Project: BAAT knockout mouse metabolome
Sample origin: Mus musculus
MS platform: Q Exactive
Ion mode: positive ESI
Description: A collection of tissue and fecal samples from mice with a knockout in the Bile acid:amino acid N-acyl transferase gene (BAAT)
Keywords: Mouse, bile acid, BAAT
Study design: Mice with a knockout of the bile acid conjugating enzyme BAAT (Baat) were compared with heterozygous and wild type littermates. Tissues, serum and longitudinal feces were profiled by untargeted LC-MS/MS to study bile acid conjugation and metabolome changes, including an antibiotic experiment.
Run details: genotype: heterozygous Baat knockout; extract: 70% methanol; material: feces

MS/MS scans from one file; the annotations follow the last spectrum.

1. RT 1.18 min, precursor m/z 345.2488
• (70.0652 10) C4H8N+
• (72.0807 25) C4H10N+
• (84.0807 100) C5H10N+
• (86.0964 26) C5H12N+
• (101.1073 5) C5H13N2+
• (129.1022 70) C6H13N2O+
• (133.0609 4)
• (183.1494 7) C10H19N2O+
• (185.1650 7) C10H21N2O+
• (213.1593 4)
• (228.1706 8) C11H22N3O2+
2. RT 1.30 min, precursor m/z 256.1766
• (60.0558 3)
• (70.0651 7) C4H8N+
• (71.0491 3) C4H7O+
• (72.0806 12) C4H10N+
• (82.0650 4) C5H8N+
• (84.0807 6) C5H10N+
• (98.0600 22) C5H8NO+
• (99.0916 4) C5H11N2+
• (124.1120 7) C8H14N+
• (126.0548 4) C6H8NO2+
• (127.0865 6) C6H11N2O+
• (152.1070 11) C9H14NO+
• (169.1336 35) C9H17N2O+
• (197.1284 72) C10H17N2O2+
• (239.1501 7) C11H19N4O2+
• (256.1767 100) C11H22N5O2+ (precursor)
3. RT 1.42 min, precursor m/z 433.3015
• (55.0545 8) C4H7+
• (57.0702 9) C4H9+
• (71.0855 16) C5H11+
• (72.0807 100) C4H10N+
• (84.0809 8) C5H10N+
• (85.1012 11) C6H13+
• (86.0964 7) C5H12N+
• (118.0861 4) C5H12NO2+
• (149.0236 12) C8H5O3+
• (217.1546 40) C10H21N2O3+
4. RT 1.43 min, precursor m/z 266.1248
• (117.0548 6) C5H9O3+
• (120.0807 15) C8H10N+
• (150.0774 100) C6H8N5+
• (176.0157 12)
• (238.0157 7)
• (266.1242 8) C11H16N5O3+ (precursor)
5. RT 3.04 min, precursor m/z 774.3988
• (60.0445 4) C2H6NO+
• (70.0289 5) C3H4NO+
• (70.0651 62) C4H8N+
• (84.0444 3) C4H6NO+
• (84.0808 27) C5H10N+
• (86.0964 48) C5H12N+
• (87.0552 14) C3H7N2O+
• (88.0392 11) C3H6NO2+
• (91.0625 7)
• (98.0239 7) C4H4NO2+
• (129.1023 18) C6H13N2O+
• (130.0861 11) C6H12NO2+
• (139.0502 5) C6H7N2O2+
• (143.0456 9) C5H7N2O3+
• (147.1128 15) C6H15N2O2+
• (157.0608 7) C6H9N2O3+
• (157.0974 7) C7H13N2O2+
• (167.0452 7) C7H7N2O3+
• (167.0571 4) C6H7N4O2+
• (171.0761 3) C7H11N2O3+
• (184.0716 13) C7H10N3O3+
• (185.0558 14) C7H9N2O4+
• (201.1237 6) C9H17N2O3+
• (202.0822 14) C7H12N3O4+
• (225.0429 7) C13H7NO3+•
• (226.1549 6) C11H20N3O2+
• (230.0769 26) C8H12N3O5+
• (238.1186 3) C11H16N3O3+
• (239.0961 6)
• (244.1658 23) C11H22N3O3+
• (299.0611 3)
• (331.1985 6)
• (343.1611 4)
• (513.2317 4)
• (545.3285 3)
• (774.3995 100) C32H56N9O13+ (precursor)
6. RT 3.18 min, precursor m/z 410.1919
• (55.0545 9) C4H7+
• (70.0651 8) C4H8N+
• (72.0807 100) C4H10N+
• (84.0443 18) C4H6NO+
• (84.0807 9) C5H10N+
• (86.0964 14) C5H12N+
• (102.0549 18) C4H8NO2+
• (120.0808 6) C8H10N+
• (129.1023 5) C6H13N2O+
• (136.0757 33) C8H10NO+
• (165.0549 8) C9H9O3+
• (182.0812 11) C9H12NO3+
• (201.1232 29) C9H17N2O3+
• (229.1181 37) C10H17N2O4+
• (247.1082 5) C13H15N2O3+
• (293.1122 7) C14H17N2O5+
7. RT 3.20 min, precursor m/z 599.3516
• (70.0651 100) C4H8N+
• (72.0807 8) C4H10N+
• (74.0599 4) C3H8NO+
• (84.0443 11) C4H6NO+
• (84.0807 59) C5H10N+
• (86.0964 26) C5H12N+
• (101.0709 7) C4H9N2O+
• (110.0713 15) C5H8N3+
• (115.0866 16) C5H11N2O+
• (116.0707 5) C5H10NO2+
• (129.1023 24) C6H13N2O+
• (132.1022 4) C6H14NO2+
• (198.1230 7) C9H16N3O2+
• (226.1189 16) C10H16N3O3+
• (242.1499 10) C11H20N3O3+
• (243.1339 7) C11H19N2O4+
• (357.2127 24) C16H29N4O5+
• (491.7775 5)
• (599.3522 47) C26H47N8O8+ (precursor)
8. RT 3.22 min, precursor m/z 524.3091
• (56.0496 6) C3H6N+
• (70.0651 8) C4H8N+
• (72.0807 7) C4H10N+
• (74.0599 11) C3H8NO+
• (84.0443 7) C4H6NO+
• (84.0807 100) C5H10N+
• (86.0963 33) C5H12N+
• (101.0709 10) C4H9N2O+
• (129.1022 76) C6H13N2O+
• (136.0757 4) C8H10NO+
• (142.1229 5) C8H16NO+
• (143.1180 6) C7H15N2O+
• (147.1128 5) C6H15N2O2+
• (187.1439 20) C9H19N2O2+
• (310.1760 27) C15H24N3O4+
• (524.3091 29) C25H42N5O7+ (precursor)

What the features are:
1 (345.2488): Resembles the [M+H]+ spectrum of Lysylvaline (CC(C)C(NC(=O)C(N)CCCCN)C(=O)O, m/z 246.1812); the precursor differs by +C5H9NO. So [M+H]+ of C16H32N4O4. Treat the relationship as a lead only.
2 (256.1766): Likely formula C11H21N5O2 ([M+H]+, ion C11H22N5O2+). Class: Carboxylic acids and derivatives.
Candidates for C11H21N5O2 [M+H]+, with the chance of each: CC(C)C1NC(=O)C(CCCNC(=N)N)NC1=O (in silico) (20%); not listed (80%)
3 (433.3015): The ion is C20H41N4O6+. Class: Carboxylic acids and derivatives.
Candidates for C10H20N2O3 [2M+H]+, with the chance of each: Valylvaline, CC(C)C(N)C(=O)NC(C(=O)O)C(C)C (30%); 2-(2-aminopentanoylamino)-3-methylbutanoic acid, CCCC(N)C(=O)NC(C(=O)O)C(C)C (5%); not listed (65%)
4 (266.1248): Likely formula C11H15N5O3 ([M+H]+, ion C11H16N5O3+).
Candidates for C11H15N5O3 [M+H]+, with the chance of each: N6-Methyl-deoxyadenosine, CNc1ncnc2c1ncn2C1CC(O)C(CO)O1 (18%); not listed (82%)
5 (774.3988): Likely formula C32H55N9O13 ([M+H]+, ion C32H56N9O13+).
6 (410.1919): Likely formula C19H27N3O7 ([M+H]+, ion C19H28N3O7+). Class: Polypeptides.
Candidates for C19H27N3O7 [M+H]+, with the chance of each: Val-Glu-Tyr, CC(C)C(N)C(=O)NC(CCC(=O)O)C(=O)NC(Cc1ccc(O)cc1)C(=O)O (48%); Glu-Val-Tyr, CC(C)C(NC(=O)C(N)CCC(=O)O)C(=O)NC(Cc1ccc(O)cc1)C(=O)O (8%); not listed (44%)
7 (599.3516): Likely formula C26H46N8O8 ([M+H]+, ion C26H47N8O8+). Class: Polypeptides.
Candidates for C26H46N8O8 [M+H]+, with the chance of each: CC(C)CC(NC(=O)C(CCC(N)=O)NC(=O)C1CCCN1C(=O)C(CC(N)=O)NC(=O)C(N)CCCCN)C(=O)O (in silico) (7%); CCC(C)C(NC(=O)C(CCC(N)=O)NC(=O)C1CCCN1C(=O)C(CC(N)=O)NC(=O)C(N)CCCCN)C(=O)O (in silico) (3%); not listed (90%)
8 (524.3091): Likely formula C25H41N5O7 ([M+H]+, ion C25H42N5O7+). Class: Polypeptides.
Candidates for C25H41N5O7 [M+H]+, with the chance of each: CCC(C)C(NC(=O)C(N)C(C)O)C(=O)NC(CCCCN)C(=O)NC(Cc1ccc(O)cc1)C(=O)O (in silico) (22%); not listed (78%)
